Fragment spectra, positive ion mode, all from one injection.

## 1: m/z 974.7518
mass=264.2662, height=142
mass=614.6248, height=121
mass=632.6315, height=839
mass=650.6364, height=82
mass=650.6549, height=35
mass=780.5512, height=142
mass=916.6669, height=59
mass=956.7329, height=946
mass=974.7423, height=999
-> [M+H]+ of C54H103NO13. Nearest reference: Hex2Cer 18:1;O2/24:0; the fit is partial. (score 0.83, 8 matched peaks). Elutes at 8.2 min.
Fragment ions: m/z 614.6248 C42H80NO+; m/z 632.6315 C42H82NO2+; m/z 974.7423 precursor

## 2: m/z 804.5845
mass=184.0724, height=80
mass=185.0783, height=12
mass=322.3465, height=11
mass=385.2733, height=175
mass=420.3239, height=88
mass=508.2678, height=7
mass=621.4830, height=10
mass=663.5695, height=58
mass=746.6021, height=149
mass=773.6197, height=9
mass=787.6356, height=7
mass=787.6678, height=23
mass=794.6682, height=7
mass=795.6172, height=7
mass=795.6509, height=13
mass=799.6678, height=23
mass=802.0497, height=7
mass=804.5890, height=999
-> Ion formula C47H83NO7P+; adduct and structure open. Elutes at 7.9 min.
Fragment ions: m/z 184.0724 C5H15NO4P+; m/z 322.3465 C22H44N+; m/z 621.4830 C34H70O7P+ (loss of C13H13N); m/z 804.5890 precursor

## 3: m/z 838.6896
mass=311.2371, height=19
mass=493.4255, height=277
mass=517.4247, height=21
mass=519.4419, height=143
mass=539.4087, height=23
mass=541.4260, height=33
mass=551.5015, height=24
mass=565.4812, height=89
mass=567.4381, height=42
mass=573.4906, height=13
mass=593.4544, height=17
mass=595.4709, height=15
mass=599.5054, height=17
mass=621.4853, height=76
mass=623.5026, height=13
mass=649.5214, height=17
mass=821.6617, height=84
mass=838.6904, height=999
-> triacylglycerol; TG 50:7; C53H88O6; [M+NH4]+. Elutes at 9.5 min.
Fragment ions: m/z 311.2371 C22H31O+; m/z 493.4255 C31H57O4+; m/z 517.4247 C33H57O4+; m/z 519.4419 C33H59O4+; m/z 539.4087 C35H55O4+; m/z 541.4260 C35H57O4+; m/z 551.5015 C35H67O4+; m/z 565.4812 C35H65O5+; m/z 567.4381 C37H59O4+; m/z 593.4544 C39H61O4+; m/z 595.4709 C39H63O4+; m/z 599.5054 C39H67O4+; m/z 621.4853 C41H65O4+; m/z 623.5026 C41H67O4+; m/z 649.5214 C43H69O4+ (loss of C10H23NO2); m/z 821.6617 C53H89O6+ (loss of NH3); m/z 838.6904 precursor

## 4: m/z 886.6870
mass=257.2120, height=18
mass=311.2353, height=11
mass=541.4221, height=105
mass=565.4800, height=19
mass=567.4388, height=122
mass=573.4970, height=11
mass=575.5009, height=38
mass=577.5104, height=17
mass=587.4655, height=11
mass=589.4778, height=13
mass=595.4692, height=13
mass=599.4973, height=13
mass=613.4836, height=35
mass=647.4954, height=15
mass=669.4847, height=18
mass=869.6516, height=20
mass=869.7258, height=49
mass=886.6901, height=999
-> Level 3: TG 54:11 | C57H88O6 | [M+NH4]+. Only the total of carbons and double bonds is known. Elutes at 9.4 min.
Fragment ions: m/z 257.2120 C15H29O3+; m/z 311.2353 C22H31O+; m/z 541.4221 C35H57O4+; m/z 567.4388 C37H59O4+; m/z 575.5009 C37H67O4+; m/z 587.4655 C37H63O5+; m/z 595.4692 C39H63O4+; m/z 613.4836 C39H65O5+; m/z 669.4847 C45H65O4+; m/z 886.6901 precursor

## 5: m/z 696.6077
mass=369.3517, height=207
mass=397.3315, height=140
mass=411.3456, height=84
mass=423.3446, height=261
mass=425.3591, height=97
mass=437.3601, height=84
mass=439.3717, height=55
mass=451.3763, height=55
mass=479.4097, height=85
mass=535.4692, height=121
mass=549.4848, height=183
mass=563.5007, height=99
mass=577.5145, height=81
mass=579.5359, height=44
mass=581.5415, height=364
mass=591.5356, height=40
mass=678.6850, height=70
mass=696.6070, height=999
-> The ion is best explained as C42H82NO6+. Elutes at 9.1 min.
Fragment ions: m/z 369.3517 C27H45+; m/z 397.3315 C24H45O4+; m/z 411.3456 C25H47O4+; m/z 423.3446 C26H47O4+; m/z 437.3601 C27H49O4+; m/z 451.3763 C28H51O4+; m/z 479.4097 C30H55O4+; m/z 535.4692 C34H63O4+ (loss of C8H19NO2); m/z 549.4848 C35H65O4+ (loss of C7H17NO2); m/z 563.5007 C36H67O4+ (loss of C6H15NO2); m/z 579.5359 C37H71O4+ (loss of C5H11NO2); m/z 591.5356 C38H71O4+ (loss of C4H11NO2); m/z 696.6070 precursor

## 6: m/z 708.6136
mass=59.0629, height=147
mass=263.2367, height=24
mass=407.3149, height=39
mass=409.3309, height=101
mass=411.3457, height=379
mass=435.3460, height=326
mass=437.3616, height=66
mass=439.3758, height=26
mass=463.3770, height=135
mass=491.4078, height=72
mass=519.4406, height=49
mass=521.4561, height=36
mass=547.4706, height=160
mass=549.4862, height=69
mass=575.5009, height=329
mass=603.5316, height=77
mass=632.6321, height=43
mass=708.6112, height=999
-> Level 3: TG 40:2 | C43H78O6 | [M+NH4]+. Elutes at 9.0 min.
Fragment ions: m/z 263.2367 C18H31O+; m/z 407.3149 C25H43O4+; m/z 409.3309 C25H45O4+; m/z 411.3457 C25H47O4+; m/z 435.3460 C27H47O4+; m/z 437.3616 C27H49O4+; m/z 439.3758 C27H51O4+; m/z 463.3770 C29H51O4+; m/z 491.4078 C31H55O4+; m/z 519.4406 C33H59O4+ (loss of C10H23NO2); m/z 521.4561 C33H61O4+ (loss of C10H21NO2); m/z 547.4706 C35H63O4+ (loss of C8H19NO2); m/z 549.4862 C35H65O4+ (loss of C8H17NO2); m/z 575.5009 C37H67O4+ (loss of C6H15NO2); m/z 603.5316 C39H71O4+ (loss of C4H11NO2); m/z 708.6112 precursor

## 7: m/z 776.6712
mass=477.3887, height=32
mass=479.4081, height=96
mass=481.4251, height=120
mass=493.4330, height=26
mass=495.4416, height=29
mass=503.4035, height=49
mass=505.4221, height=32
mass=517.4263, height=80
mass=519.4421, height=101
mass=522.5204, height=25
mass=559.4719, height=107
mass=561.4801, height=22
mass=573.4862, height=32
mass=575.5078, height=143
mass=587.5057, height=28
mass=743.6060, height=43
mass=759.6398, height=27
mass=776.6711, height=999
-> triacylglycerol; TG 45:3; C48H86O6; [M+NH4]+. Only the total of carbons and double bonds is known. Elutes at 9.5 min.
Fragment ions: m/z 479.4081 C30H55O4+; m/z 481.4251 C30H57O4+; m/z 495.4416 C31H59O4+; m/z 517.4263 C33H57O4+; m/z 519.4421 C33H59O4+; m/z 559.4719 C36H63O4+; m/z 573.4862 C37H65O4+; m/z 587.5057 C38H67O4+ (loss of C10H23NO2); m/z 776.6711 precursor

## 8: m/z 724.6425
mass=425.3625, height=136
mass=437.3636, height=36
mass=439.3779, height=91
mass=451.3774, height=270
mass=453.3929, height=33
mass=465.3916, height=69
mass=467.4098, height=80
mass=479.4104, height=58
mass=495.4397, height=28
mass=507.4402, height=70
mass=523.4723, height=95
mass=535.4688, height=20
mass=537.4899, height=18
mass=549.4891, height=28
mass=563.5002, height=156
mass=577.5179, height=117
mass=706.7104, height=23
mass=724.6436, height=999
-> triacylglycerol; TG 41:1; C44H82O6; [M+NH4]+. Elutes at 9.5 min.
Fragment ions: m/z 425.3625 C26H49O4+; m/z 437.3636 C27H49O4+; m/z 439.3779 C27H51O4+; m/z 451.3774 C28H51O4+; m/z 453.3929 C28H53O4+; m/z 465.3916 C29H53O4+; m/z 467.4098 C29H55O4+; m/z 479.4104 C30H55O4+; m/z 495.4397 C31H59O4+; m/z 507.4402 C32H59O4+; m/z 523.4723 C33H63O4+; m/z 537.4899 C34H65O4+ (loss of C10H21NO2); m/z 549.4891 C35H65O4+ (loss of C9H21NO2); m/z 563.5002 C36H67O4+ (loss of C8H19NO2); m/z 577.5179 C37H69O4+ (loss of C7H17NO2); m/z 724.6436 precursor

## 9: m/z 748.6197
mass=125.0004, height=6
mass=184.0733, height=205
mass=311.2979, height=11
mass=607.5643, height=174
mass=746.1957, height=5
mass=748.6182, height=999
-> ether phosphatidylcholine; PC O-34:0; C42H86NO7P; [M+H]+. Only the total of carbons and double bonds is known. Elutes at 7.9 min.
Fragment ions: m/z 184.0733 C5H15NO4P+; m/z 607.5643 C39H75O4+ (loss of C3H12NO3P); m/z 748.6182 precursor

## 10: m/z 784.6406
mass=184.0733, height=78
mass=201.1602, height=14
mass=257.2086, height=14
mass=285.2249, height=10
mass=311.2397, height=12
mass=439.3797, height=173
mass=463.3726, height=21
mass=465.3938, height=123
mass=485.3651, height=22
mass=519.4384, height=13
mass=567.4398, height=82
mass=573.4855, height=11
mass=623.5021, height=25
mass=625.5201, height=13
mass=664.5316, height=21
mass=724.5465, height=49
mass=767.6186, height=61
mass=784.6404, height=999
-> Level 3: TG 46:6 | C49H82O6 | [M+NH4]+. Sum composition; the individual chains are not resolved. Elutes at 9.1 min.
Fragment ions: m/z 439.3797 C27H51O4+; m/z 465.3938 C29H53O4+; m/z 485.3651 C31H49O4+; m/z 519.4384 C33H59O4+; m/z 567.4398 C37H59O4+; m/z 573.4855 C37H65O4+; m/z 623.5021 C41H67O4+ (loss of C8H19NO2); m/z 625.5201 C41H69O4+ (loss of C8H17NO2); m/z 767.6186 C49H83O6+ (loss of NH3); m/z 784.6404 precursor

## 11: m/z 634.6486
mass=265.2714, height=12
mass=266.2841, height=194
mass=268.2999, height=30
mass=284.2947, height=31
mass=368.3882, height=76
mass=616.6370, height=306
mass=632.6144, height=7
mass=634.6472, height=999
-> Ion formula C42H84NO2+; adduct and structure open. Elutes at 9.0 min.
Fragment ions: m/z 266.2841 C18H36N+; m/z 268.2999 C18H38N+; m/z 284.2947 C18H38NO+; m/z 368.3882 C24H50NO+; m/z 616.6370 C42H82NO+ (loss of H2O); m/z 634.6472 precursor

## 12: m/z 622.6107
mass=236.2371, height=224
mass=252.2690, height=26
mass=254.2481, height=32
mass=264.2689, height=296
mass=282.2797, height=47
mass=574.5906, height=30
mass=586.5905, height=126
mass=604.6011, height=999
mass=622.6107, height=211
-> C40H80NO3+; most likely C40H79NO3 as [M+H]+. No structure assigned. Class: Sphingolipids. Elutes at 8.6 min.
Fragment ions: m/z 236.2371 C16H30N+; m/z 264.2689 C18H34N+; m/z 282.2797 C18H36NO+; m/z 586.5905 C40H76NO+ (loss of 2 H2O); m/z 604.6011 C40H78NO2+ (loss of H2O); m/z 622.6107 precursor

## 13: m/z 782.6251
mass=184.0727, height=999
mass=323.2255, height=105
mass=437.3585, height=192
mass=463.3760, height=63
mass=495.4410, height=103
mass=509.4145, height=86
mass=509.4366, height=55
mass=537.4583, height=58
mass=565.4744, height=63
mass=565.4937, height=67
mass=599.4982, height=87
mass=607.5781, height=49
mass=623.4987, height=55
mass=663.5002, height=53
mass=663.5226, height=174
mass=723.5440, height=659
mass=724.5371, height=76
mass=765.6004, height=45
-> No annotation. Elutes at 8.9 min.

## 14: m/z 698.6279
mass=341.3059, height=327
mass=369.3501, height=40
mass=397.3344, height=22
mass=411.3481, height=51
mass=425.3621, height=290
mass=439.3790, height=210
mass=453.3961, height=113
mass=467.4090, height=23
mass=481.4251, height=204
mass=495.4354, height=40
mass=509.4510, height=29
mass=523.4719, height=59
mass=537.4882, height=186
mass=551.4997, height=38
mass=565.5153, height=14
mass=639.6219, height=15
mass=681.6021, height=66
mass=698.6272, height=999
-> Level 3: TG 39:0 | C42H80O6 | [M+NH4]+. Elutes at 9.3 min.
Fragment ions: m/z 341.3059 C21H41O3+; m/z 369.3501 C27H45+; m/z 411.3481 C25H47O4+; m/z 425.3621 C26H49O4+; m/z 439.3790 C27H51O4+; m/z 453.3961 C28H53O4+; m/z 467.4090 C29H55O4+; m/z 481.4251 C30H57O4+; m/z 523.4719 C33H63O4+ (loss of C9H21NO2); m/z 537.4882 C34H65O4+ (loss of C8H19NO2); m/z 681.6021 C42H81O6+ (loss of NH3); m/z 698.6272 precursor

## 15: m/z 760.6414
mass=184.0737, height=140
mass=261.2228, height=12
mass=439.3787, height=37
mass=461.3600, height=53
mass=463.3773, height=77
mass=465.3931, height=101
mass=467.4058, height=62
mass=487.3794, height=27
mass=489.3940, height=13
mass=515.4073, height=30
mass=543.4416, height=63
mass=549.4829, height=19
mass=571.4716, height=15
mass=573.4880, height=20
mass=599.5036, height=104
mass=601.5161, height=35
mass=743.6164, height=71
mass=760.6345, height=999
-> Lipid: TG 44:4 (C47H82O6, [M+NH4]+). Elutes at 9.2 min.
Fragment ions: m/z 261.2228 C18H29O+; m/z 439.3787 C27H51O4+; m/z 461.3600 C29H49O4+; m/z 463.3773 C29H51O4+; m/z 465.3931 C29H53O4+; m/z 487.3794 C31H51O4+; m/z 489.3940 C31H53O4+; m/z 515.4073 C33H55O4+; m/z 543.4416 C35H59O4+; m/z 571.4716 C37H63O4+ (loss of C10H23NO2); m/z 573.4880 C37H65O4+ (loss of C10H21NO2); m/z 599.5036 C39H67O4+ (loss of C8H19NO2); m/z 601.5161 C39H69O4+ (loss of C8H17NO2); m/z 743.6164 C47H83O6+ (loss of NH3)

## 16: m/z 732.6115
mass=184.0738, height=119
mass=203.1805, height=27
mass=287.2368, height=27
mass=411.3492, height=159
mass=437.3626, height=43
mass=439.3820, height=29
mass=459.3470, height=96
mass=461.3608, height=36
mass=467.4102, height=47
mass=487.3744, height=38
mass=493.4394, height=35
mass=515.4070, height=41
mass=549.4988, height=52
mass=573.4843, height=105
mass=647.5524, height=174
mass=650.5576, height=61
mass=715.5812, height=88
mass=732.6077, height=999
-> Precursor ion composition C45H82NO6+; no structure assigned. Elutes at 8.9 min.
Fragment ions: m/z 184.0738 C9H12O4+•; m/z 203.1805 C15H23+; m/z 287.2368 C20H31O+; m/z 437.3626 C27H49O4+; m/z 439.3820 C30H49NO+•; m/z 459.3470 C29H47O4+; m/z 461.3608 C29H49O4+; m/z 467.4102 C29H55O4+; m/z 515.4070 C33H55O4+; m/z 573.4843 C37H65O4+ (loss of C8H17NO2); m/z 647.5524 C40H73NO5+•; m/z 732.6077 precursor

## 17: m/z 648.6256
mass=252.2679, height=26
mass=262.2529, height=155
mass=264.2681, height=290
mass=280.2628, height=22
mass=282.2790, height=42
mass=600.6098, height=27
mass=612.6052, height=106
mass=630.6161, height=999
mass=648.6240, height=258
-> Ion formula C42H82NO3+; adduct and structure open. Class: Sphingolipids. Elutes at 8.6 min.
Fragment ions: m/z 262.2529 C18H32N+; m/z 264.2681 C18H34N+; m/z 282.2790 C18H36NO+; m/z 612.6052 C42H78NO+ (loss of 2 H2O); m/z 630.6161 C42H80NO2+ (loss of H2O); m/z 648.6240 precursor

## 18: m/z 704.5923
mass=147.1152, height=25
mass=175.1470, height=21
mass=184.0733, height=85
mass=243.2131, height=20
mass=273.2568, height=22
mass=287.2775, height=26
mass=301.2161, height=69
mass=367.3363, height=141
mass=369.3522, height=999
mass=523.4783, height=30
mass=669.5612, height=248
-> [M+NH4]+ of CE 20:5;O, C47H74O3. Elutes at 9.1 min.
Fragment ions: m/z 301.2161 C20H29O2+; m/z 367.3363 C27H43+; m/z 369.3522 C27H45+; m/z 669.5612 C47H73O2+ (loss of H2O + NH3)

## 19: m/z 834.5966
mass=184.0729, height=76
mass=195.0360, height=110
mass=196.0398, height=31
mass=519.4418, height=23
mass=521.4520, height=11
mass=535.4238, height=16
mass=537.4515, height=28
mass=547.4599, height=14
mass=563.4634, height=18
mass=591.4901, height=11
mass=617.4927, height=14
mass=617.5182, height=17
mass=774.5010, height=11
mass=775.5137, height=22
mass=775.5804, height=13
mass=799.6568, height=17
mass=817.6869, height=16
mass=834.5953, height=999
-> PC 40:6, C48H84NO8P, [M+H]+; phosphatidylcholine by its class-specific fragments. Sum composition; the individual chains are not resolved. Elutes at 8.8 min.
Fragment ions: m/z 184.0729 C5H15NO4P+; m/z 519.4418 C33H59O4+; m/z 537.4515 C33H61O5+; m/z 591.4901 C37H68O3P+; m/z 617.4927 C35H70O6P+; m/z 834.5953 precursor

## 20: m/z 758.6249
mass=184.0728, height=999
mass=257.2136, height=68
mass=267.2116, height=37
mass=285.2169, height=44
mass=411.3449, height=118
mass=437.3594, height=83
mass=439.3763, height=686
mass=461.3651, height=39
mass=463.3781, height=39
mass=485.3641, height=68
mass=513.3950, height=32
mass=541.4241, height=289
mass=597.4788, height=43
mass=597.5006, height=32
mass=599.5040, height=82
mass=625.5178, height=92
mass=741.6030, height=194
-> triacylglycerol; TG 44:5; C47H80O6; [M+NH4]+. Elutes at 8.9 min.
Fragment ions: m/z 411.3449 C25H47O4+; m/z 439.3763 C27H51O4+; m/z 485.3641 C31H49O4+; m/z 541.4241 C35H57O4+; m/z 599.5040 C39H67O4+ (loss of C8H17NO2); m/z 625.5178 C41H69O4+ (loss of C6H15NO2); m/z 741.6030 C47H81O6+ (loss of NH3)

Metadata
Organism or sample type: Homo sapiens
Sample metadata: method: positive mode QTOF; material: fasted plasma; clinical group: healthy control
Project: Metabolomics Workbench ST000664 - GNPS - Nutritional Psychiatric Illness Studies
